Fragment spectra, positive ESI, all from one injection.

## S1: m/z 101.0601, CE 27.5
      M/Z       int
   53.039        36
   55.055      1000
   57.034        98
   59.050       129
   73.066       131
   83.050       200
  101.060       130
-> Likely formula C5H8O2 ([M+H]+, ion C5H9O2+). Estimated probability 0.95.
Chance of each structure for C5H8O2 [M+H]+: 5-valerolactone, O=C1CCCCO1: 47% | pent-2-enoic acid, CCC=CC(=O)O: 9% | 4-ethyloxetan-2-one, CCC1CC(=O)O1: 5% | something else: 39%

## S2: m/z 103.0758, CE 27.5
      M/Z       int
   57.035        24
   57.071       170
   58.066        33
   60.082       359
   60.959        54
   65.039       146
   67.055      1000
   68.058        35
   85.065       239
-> Likely formula C5H10O2 ([M+H]+, ion C5H11O2+). Estimated probability 0.95.
Chance of each structure for C5H10O2 [M+H]+: Tetrahydrofurfuryl alcohol, OCC1CCCO1: 49% | 3-propan-2-yloxiran-2-ol, CC(C)C1OC1O: 7% | something else: 44%

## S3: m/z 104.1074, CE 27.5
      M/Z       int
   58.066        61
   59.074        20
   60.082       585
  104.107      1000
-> Assigned ions: 60.082 C3H10N+, 58.066 C3H8N+. [M]+ of C5H14NO: Choline, C[N+](C)(C)CCO. Estimated probability 0.93.
Chance of each structure for C5H14NO [M]+: Choline, C[N+](C)(C)CCO: 93% | something else: 7%

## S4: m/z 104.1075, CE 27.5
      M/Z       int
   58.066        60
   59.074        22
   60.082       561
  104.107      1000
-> Fragment formulas: 60.082 C3H10N+, 58.066 C3H8N+. [M]+ of C5H14NO: Choline, C[N+](C)(C)CCO. Estimated probability 0.93.
Chance of each structure for C5H14NO [M]+: Choline, C[N+](C)(C)CCO: 93% | something else: 7%

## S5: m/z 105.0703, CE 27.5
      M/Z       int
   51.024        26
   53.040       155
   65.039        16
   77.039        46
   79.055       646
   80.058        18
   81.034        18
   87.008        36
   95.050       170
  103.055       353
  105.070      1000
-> Main product ions: 79.055 C6H7+, 77.039 C6H5+, 53.040 C4H5+, 51.024 C4H3+. The ion is C8H9+. Estimated probability 1.00.
Chance of each structure: Styrene, C=Cc1ccccc1 as [M+H]+: 30% | 4-Ethylphenol, CCc1ccc(O)cc1 as [M+H-H2O]+: 5% | 2-Phenylethanol, OCCc1ccccc1 as [M+H-H2O]+: 4% | something else: 61%

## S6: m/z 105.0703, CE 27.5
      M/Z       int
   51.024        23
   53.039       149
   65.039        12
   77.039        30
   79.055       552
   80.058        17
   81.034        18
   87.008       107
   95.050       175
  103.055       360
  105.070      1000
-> Fragment formulas: 79.055 C6H7+, 77.039 C6H5+, 53.039 C4H5+, 51.024 C4H3+. The ion is C8H9+. Estimated probability 1.00.

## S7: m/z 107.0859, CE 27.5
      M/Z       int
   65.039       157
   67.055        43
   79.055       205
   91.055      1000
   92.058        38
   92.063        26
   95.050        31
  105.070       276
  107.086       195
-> The ion is C8H11+. Estimated probability 1.00.
Chance of each structure for C8H12O [M+H-H2O]+: 2,5-dimethylcyclohexa-2,4-dien-1-ol, CC1=CC=C(C)C(O)C1: 7% | 1,5-dimethylcyclohexa-2,4-dien-1-ol, CC1=CC=CC(C)(O)C1: 6% | 1,4-dimethylcyclohexa-2,4-dien-1-ol, CC1=CCC(C)(O)C=C1: 5% | something else: 82%

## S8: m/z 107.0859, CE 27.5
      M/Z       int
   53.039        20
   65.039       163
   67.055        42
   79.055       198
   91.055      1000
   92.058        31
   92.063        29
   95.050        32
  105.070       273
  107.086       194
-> The ion is C8H11+. Estimated probability 1.00.
Chance of each structure for C8H12O [M+H-H2O]+: 2,5-dimethylcyclohexa-2,4-dien-1-ol, CC1=CC=C(C)C(O)C1: 7% | 1,5-dimethylcyclohexa-2,4-dien-1-ol, CC1=CC=CC(C)(O)C1: 6% | 1,4-dimethylcyclohexa-2,4-dien-1-ol, CC1=CCC(C)(O)C=C1: 5% | something else: 82%

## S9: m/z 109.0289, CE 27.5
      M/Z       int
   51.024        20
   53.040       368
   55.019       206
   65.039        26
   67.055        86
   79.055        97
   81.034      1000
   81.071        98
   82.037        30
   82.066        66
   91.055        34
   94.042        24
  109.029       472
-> The ion is C6H5O2+. Estimated probability 1.00.
Chance of each structure: 1,4-benzoquinone, O=C1C=CC(=O)C=C1 as [M+H]+: 27% | 5-Hydroxymethyl-2-furancarboxaldehyde, O=Cc1ccc(CO)o1 as [M+H-H2O]+: 10% | 1,2-Benzoquinone, O=C1C=CC=CC1=O as [M+H]+: 6% | something else: 57%

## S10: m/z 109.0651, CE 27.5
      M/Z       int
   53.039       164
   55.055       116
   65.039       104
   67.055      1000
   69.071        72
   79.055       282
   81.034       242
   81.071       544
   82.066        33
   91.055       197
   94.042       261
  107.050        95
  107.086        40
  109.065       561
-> Fragments: 81.071 C6H9+, 79.055 C6H7+, 67.055 C5H7+. Likely formula C7H8O ([M+H]+, ion C7H9O+). Estimated probability 0.99.

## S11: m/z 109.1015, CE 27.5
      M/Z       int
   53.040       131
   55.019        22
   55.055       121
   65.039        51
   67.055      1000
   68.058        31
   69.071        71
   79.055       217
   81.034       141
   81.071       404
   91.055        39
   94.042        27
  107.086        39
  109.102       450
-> Fragments: 81.071 C6H9+, 67.055 C5H7+. The ion is C8H13+. Estimated probability 1.00.

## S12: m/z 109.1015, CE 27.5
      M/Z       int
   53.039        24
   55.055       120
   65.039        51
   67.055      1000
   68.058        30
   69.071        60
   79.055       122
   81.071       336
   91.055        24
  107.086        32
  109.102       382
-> The ion is C8H13+. Estimated probability 1.00.

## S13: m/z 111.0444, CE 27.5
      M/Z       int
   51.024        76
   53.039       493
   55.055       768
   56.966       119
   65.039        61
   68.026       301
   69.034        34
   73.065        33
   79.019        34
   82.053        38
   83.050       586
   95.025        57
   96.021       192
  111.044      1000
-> Fragments: 83.050 C5H7O+, 55.055 C4H7+, 53.039 C4H5+, 51.024 C4H3+. The ion is C6H7O2+. Estimated probability 0.99.
Chance of each structure for C6H8O3 [M+H-H2O]+: 4-hydroxy-3-methoxycyclopent-2-en-1-one, COC1=CC(=O)CC1O: 11% | something else: 89%

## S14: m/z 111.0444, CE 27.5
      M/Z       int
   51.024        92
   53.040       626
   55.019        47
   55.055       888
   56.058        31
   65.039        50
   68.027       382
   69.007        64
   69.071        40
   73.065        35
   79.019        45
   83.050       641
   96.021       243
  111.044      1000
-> The ion is C6H7O2+. Estimated probability 0.99.
Chance of each structure for C6H8O3 [M+H-H2O]+: 4-hydroxy-3-methoxycyclopent-2-en-1-one, COC1=CC(=O)CC1O: 11% | something else: 89%

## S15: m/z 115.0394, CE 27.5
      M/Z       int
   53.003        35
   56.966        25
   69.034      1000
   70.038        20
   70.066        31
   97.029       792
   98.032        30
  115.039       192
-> Main product ions: 97.029 C5H5O2+, 69.034 C4H5O+. The ion is C5H7O3+. Estimated probability 0.99.

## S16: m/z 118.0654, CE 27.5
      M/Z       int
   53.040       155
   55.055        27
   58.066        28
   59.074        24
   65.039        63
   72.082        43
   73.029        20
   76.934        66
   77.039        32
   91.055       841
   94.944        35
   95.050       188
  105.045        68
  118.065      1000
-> The ion is C8H8N+. Estimated probability 1.00.

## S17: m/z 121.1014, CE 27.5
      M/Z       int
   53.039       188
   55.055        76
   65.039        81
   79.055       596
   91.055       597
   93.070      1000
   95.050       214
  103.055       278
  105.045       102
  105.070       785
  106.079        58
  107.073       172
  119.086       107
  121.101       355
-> The ion is C9H13+. Estimated probability 0.96.

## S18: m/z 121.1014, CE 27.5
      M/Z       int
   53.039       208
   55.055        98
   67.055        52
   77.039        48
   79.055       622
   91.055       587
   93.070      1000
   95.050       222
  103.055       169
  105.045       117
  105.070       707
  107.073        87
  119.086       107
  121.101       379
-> The ion is C9H13+. Estimated probability 0.96.

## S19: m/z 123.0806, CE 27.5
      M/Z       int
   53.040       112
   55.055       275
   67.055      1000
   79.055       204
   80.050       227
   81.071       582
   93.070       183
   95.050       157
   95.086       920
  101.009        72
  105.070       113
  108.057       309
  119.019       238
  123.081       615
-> Fragment formulas: 95.086 C7H11+, 81.071 C6H9+, 67.055 C5H7+. The ion is C8H11O+. Estimated probability 1.00.

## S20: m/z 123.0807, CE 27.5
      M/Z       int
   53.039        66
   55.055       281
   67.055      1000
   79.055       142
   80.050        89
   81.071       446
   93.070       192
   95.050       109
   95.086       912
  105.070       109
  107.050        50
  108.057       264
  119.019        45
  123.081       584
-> The ion is C8H11O+. Estimated probability 1.00.

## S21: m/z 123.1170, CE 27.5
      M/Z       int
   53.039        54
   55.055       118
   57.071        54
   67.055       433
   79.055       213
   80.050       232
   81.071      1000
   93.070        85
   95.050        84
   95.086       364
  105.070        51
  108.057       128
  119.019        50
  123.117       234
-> Assigned ions: 95.086 C7H11+, 93.070 C7H9+, 81.071 C6H9+, 79.055 C6H7+, 67.055 C5H7+, 55.055 C4H7+. The ion is C9H15+. Estimated probability 1.00.

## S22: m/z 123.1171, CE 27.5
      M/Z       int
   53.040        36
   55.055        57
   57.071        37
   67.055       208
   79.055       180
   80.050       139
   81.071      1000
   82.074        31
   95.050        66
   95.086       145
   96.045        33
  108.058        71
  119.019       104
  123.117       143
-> Assigned ions: 95.086 C7H11+, 81.071 C6H9+, 79.055 C6H7+, 67.055 C5H7+. The ion is C9H15+. Estimated probability 1.00.

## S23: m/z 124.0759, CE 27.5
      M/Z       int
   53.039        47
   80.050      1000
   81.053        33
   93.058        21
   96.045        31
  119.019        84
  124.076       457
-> The ion is C7H10NO+. Estimated probability 1.00.
Chance of each structure for C7H10NO [M]+: 2-pyridin-1-ium-1-ylethanol, OCC[n+]1ccccc1: 30% | something else: 70%

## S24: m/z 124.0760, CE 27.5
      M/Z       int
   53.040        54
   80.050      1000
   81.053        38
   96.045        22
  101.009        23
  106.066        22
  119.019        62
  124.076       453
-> Main product ions: 80.050 C5H6N+, 53.040 C4H5+. The ion is C7H10NO+. Estimated probability 1.00.
Chance of each structure for C7H10NO [M]+: 2-pyridin-1-ium-1-ylethanol, OCC[n+]1ccccc1: 30% | something else: 70%

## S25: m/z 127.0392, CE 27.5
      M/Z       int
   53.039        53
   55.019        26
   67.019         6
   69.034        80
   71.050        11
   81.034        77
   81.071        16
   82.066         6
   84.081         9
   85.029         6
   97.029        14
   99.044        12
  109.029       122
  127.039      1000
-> The ion is C6H7O3+. Estimated probability 1.00.

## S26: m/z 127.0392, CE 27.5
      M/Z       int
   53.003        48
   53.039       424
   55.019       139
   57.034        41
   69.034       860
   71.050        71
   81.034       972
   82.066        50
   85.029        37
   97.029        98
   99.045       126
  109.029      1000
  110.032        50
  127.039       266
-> The ion is C6H7O3+. Estimated probability 1.00.

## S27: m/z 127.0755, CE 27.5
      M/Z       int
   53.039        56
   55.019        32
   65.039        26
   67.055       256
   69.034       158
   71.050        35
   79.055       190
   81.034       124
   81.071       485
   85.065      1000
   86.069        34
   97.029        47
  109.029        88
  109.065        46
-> The ion is C7H11O2+. Estimated probability 1.00.

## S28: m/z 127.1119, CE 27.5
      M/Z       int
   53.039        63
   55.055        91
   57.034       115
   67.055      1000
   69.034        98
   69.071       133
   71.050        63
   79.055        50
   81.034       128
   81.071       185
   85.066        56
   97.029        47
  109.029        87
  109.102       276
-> The ion is C8H15O+. Estimated probability 1.00.
Chance of each structure: 5-hydroxyoctan-2-one, CCCC(O)CCC(C)=O as [M+H-H2O]+: 6% | 5-Octen-2-one, CCC=CCCC(C)=O as [M+H]+: 4% | something else: 90%

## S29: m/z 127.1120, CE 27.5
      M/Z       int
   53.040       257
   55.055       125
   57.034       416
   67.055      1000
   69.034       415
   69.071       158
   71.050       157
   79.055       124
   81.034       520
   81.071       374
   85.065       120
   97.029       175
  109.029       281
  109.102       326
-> Likely formula C8H14O ([M+H]+, ion C8H15O+). Estimated probability 0.91.
Chance of each structure for C8H14O [M+H]+: 6-octenal, CC=CCCCCC=O: 12% | Oct-1-en-3-one, C=CC(=O)CCCCC: 10% | something else: 78%

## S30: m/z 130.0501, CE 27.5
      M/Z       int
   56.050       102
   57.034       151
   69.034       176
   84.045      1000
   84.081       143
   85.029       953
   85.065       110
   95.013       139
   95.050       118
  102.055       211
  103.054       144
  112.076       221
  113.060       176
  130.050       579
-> Fragment formulas: 102.055 C4H8NO2+, 85.029 C4H5O2+, 84.045 C4H6NO+. The ion is C5H8NO3+. Estimated probability 1.00.
Chance of each structure: glutamic acid, NC(CCC(=O)O)C(=O)O as [M+H-H2O]+: 12% | Pyroglutamic acid, O=C1CCC(C(=O)O)N1 as [M+H]+: 9% | 4-Oxoproline, O=C1CNC(C(=O)O)C1 as [M+H]+: 3% | something else: 76%

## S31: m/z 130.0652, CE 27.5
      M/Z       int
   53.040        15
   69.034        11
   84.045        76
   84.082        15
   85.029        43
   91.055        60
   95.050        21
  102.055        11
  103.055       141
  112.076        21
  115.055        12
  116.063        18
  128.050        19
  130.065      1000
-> Fragments: 103.055 C8H7+, 91.055 C7H7+, 53.040 C4H5+. The ion is C9H8N+. Estimated probability 1.00.

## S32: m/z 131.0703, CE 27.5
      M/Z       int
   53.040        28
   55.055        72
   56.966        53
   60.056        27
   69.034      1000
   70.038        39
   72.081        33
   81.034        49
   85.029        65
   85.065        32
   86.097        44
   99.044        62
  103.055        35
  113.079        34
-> Likely formula C6H10O3 ([M+H]+, ion C6H11O3+). Estimated probability 0.92.
Chance of each structure for C6H10O3 [M+H]+: (Hydroxyethyl)methacrylate, C=C(C)C(=O)OCCO: 21% | 5-ethenoxyoxolan-3-ol, C=COC1CC(O)CO1: 6% | something else: 73%

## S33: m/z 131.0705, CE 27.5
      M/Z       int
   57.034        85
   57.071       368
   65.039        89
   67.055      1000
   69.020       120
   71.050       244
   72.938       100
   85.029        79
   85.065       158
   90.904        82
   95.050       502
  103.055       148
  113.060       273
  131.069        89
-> Main product ions: 113.060 C6H9O2+, 95.050 C6H7O+, 67.055 C5H7+, 57.071 C4H9+. Likely formula C6H10O3 ([M+H]+, ion C6H11O3+). Estimated probability 0.94.

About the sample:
Organism listed for the study: Lygodium japonicum
Instrument: Q Exactive
Dataset: Reference metabolome of Lygodium japonicum, several tissues, redundant spectra removed
